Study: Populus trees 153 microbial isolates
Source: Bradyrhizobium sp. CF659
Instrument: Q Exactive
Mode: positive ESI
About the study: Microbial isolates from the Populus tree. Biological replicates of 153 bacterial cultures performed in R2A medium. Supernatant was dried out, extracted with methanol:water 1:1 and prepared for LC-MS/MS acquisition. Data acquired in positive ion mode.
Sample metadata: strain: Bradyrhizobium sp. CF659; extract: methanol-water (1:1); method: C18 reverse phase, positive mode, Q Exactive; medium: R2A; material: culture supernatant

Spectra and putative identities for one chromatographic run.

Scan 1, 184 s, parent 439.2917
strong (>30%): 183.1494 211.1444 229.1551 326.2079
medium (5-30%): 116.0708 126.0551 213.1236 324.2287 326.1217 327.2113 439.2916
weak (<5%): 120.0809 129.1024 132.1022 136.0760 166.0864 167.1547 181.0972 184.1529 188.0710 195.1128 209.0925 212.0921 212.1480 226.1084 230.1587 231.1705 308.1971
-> C22H39N4O5+; most likely C22H38N4O5 as [M+H]+. No structure assigned. Likely class: Polypeptides.
Candidates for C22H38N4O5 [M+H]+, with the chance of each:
CC(C)CC(N)C(=O)N1CCCC1C(=O)N1CCCC1C(=O)NC(CC(C)C)C(=O)O: 0.09
CCC(C)C(N)C(=O)N1CCCC1C(=O)N1CCCC1C(=O)NC(CC(C)C)C(=O)O (in silico): 0.07
CCC(C)C(NC(=O)C1CCCN1C(=O)C1CCCN1C(=O)C(N)CC(C)C)C(=O)O (in silico): 0.04
CCC(C)C(N)C(=O)N1CCCC1C(=O)N1CCCC1C(=O)NC(C(=O)O)C(C)CC (in silico): 0.04
other: 0.76
Peak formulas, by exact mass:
116.0708: C5H10NO2+
126.0551: C6H8NO2+
183.1494: C10H19N2O+
211.1444: C11H19N2O2+
213.1236: C10H17N2O3+
229.1551: C11H21N2O3+
324.2287: C17H30N3O3+
326.2079: C16H28N3O4+
439.2916: C22H39N4O5+ precursor

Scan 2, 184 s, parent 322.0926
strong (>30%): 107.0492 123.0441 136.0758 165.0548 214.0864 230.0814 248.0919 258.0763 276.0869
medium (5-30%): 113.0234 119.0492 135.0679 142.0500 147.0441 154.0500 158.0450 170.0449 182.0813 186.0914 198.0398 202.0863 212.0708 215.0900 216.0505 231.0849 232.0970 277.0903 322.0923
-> The ion is C15H16NO7+.
Peak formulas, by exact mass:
107.0492: C7H7O+
113.0234: C5H5O3+
119.0492: C8H7O+
123.0441: C7H7O2+
135.0679: C8H9NO+•
136.0758: C8H10NO+
142.0500: C6H8NO3+
147.0441: C9H7O2+
154.0500: C7H8NO3+
158.0450: C6H8NO4+
165.0548: C9H9O3+
170.0449: C7H8NO4+
182.0813: C9H12NO3+
186.0914: C12H12NO+
198.0398: C8H8NO5+
202.0863: C12H12NO2+
212.0708: C13H10NO2+
214.0864: C13H12NO2+
216.0505: C8H10NO6+
230.0814: C13H12NO3+
232.0970: C13H14NO3+
248.0919: C13H14NO4+
258.0763: C14H12NO4+
276.0869: C14H14NO5+
322.0923: C15H16NO7+ precursor

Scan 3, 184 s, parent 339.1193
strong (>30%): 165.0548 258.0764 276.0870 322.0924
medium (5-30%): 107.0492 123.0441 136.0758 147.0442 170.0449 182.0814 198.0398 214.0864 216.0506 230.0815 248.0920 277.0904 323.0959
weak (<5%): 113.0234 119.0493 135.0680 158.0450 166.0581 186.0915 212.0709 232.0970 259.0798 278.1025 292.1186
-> The ion is C15H19N2O7+.
Peak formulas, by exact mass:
107.0492: C7H7O+
123.0441: C7H7O2+
136.0758: C8H10NO+
147.0442: C9H7O2+
165.0548: C9H9O3+
170.0449: C7H8NO4+
182.0814: C9H12NO3+
198.0398: C8H8NO5+
214.0864: C13H12NO2+
216.0506: C8H10NO6+
230.0815: C13H12NO3+
248.0920: C13H14NO4+
258.0764: C14H12NO4+
276.0870: C14H14NO5+
322.0924: C15H16NO7+

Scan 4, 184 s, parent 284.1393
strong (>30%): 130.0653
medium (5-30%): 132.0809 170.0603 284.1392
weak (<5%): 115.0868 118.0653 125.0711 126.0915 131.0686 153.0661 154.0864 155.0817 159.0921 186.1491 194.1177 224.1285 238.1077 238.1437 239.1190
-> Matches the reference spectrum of cyclo(L-Trp-L-Pro). Formula C16H17N3O2, ion [M+H]+, structure O=C1NC(Cc2c[nH]c3ccccc23)C(=O)N2CCCC12.
Peak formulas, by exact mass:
115.0868: C5H11N2O+
118.0653: C8H8N+ (*c1c[nH]c2ccccc12)
125.0711: C6H9N2O+
130.0653: C9H8N+ indolylmethyl (quinolinium)
132.0809: C9H10N+ (*Cc1c[nH]c2ccccc12)
153.0661: C7H9N2O2+ (*C1NC(=O)C2CCCN2C1=O)
155.0817: C7H11N2O2+ (*C1NC(=O)C2CCCN2C1=O)
159.0921: C10H11N2+ tryptophan immonium
170.0603: C11H8NO+
239.1190: C15H15N2O+
284.1392: C16H18N3O2+ precursor

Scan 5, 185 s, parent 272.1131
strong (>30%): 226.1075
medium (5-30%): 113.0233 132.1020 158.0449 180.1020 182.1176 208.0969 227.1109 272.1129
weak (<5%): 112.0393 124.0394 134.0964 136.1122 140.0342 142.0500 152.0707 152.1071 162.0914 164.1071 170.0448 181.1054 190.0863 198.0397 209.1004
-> C12H18NO6+; most likely C12H17NO6 as [M+H]+. No structure assigned.
Peak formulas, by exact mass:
113.0233: C5H5O3+
132.1020: C6H14NO2+
158.0449: C6H8NO4+
162.0914: C10H12NO+
164.1071: C10H14NO+
180.1020: C10H14NO2+
182.1176: C10H16NO2+
208.0969: C11H14NO3+
226.1075: C11H16NO4+
272.1129: C12H18NO6+ precursor

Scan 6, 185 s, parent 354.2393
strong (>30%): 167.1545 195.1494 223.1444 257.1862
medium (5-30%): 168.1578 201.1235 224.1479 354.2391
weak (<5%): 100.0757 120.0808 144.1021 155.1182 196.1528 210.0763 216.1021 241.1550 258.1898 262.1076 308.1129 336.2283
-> C18H32N3O4+; most likely C18H31N3O4 as [M+H]+. No structure assigned.
Peak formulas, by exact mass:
167.1545: C10H19N2+
195.1494: C11H19N2O+
201.1235: C9H17N2O3+
223.1444: C12H19N2O2+
257.1862: C13H25N2O3+
354.2391: C18H32N3O4+ precursor

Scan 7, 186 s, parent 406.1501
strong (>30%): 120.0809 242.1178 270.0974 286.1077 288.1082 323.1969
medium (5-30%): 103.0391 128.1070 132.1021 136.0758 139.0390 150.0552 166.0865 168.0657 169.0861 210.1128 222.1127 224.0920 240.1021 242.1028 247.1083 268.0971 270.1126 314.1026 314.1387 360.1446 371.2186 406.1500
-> Ion formula probably C20H24NO8+.
Peak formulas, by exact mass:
103.0391: C4H7O3+
128.1070: C7H14NO+
132.1021: C6H14NO2+
136.0758: C8H10NO+
139.0390: C7H7O3+
150.0552: C8H8NO2+
166.0865: C9H12NO2+
168.0657: C8H10NO3+
169.0861: C9H13O3+
210.1128: C11H16NO3+
222.1127: C12H16NO3+
224.0920: C11H14NO4+
240.1021: C15H14NO2+
242.1028: C11H16NO5+
242.1178: C15H16NO2+
268.0971: C16H14NO3+
270.0974: C12H16NO6+
270.1126: C16H16NO3+
286.1077: C16H16NO4+
288.1082: C12H18NO7+
314.1026: C17H16NO5+
314.1387: C18H20NO4+
360.1446: C19H22NO6+
406.1500: C20H24NO8+ precursor

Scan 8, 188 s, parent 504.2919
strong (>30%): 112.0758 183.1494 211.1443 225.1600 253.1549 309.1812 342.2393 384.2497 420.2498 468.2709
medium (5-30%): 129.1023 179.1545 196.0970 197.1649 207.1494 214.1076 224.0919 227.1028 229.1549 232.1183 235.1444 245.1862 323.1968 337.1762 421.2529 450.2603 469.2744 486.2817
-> C23H42N3O9+; most likely C23H41N3O9 as [M+H]+. No structure assigned.
Peak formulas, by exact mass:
112.0758: C6H10NO+
179.1545: C11H19N2+
183.1494: C10H19N2O+
196.0970: C10H14NO3+
197.1649: C11H21N2O+
207.1494: C12H19N2O+
211.1443: C11H19N2O2+
214.1076: C10H16NO4+
224.0919: C11H14NO4+
225.1600: C12H21N2O2+
227.1028: C10H15N2O4+
229.1549: C11H21N2O3+
232.1183: C10H18NO5+
235.1444: C13H19N2O2+
245.1862: C12H25N2O3+
253.1549: C13H21N2O3+
309.1812: C16H25N2O4+
323.1968: C17H27N2O4+
342.2393: C17H32N3O4+
384.2497: C19H34N3O5+
420.2498: C22H34N3O5+
450.2603: C23H36N3O6+
468.2709: C23H38N3O7+
486.2817: C23H40N3O8+
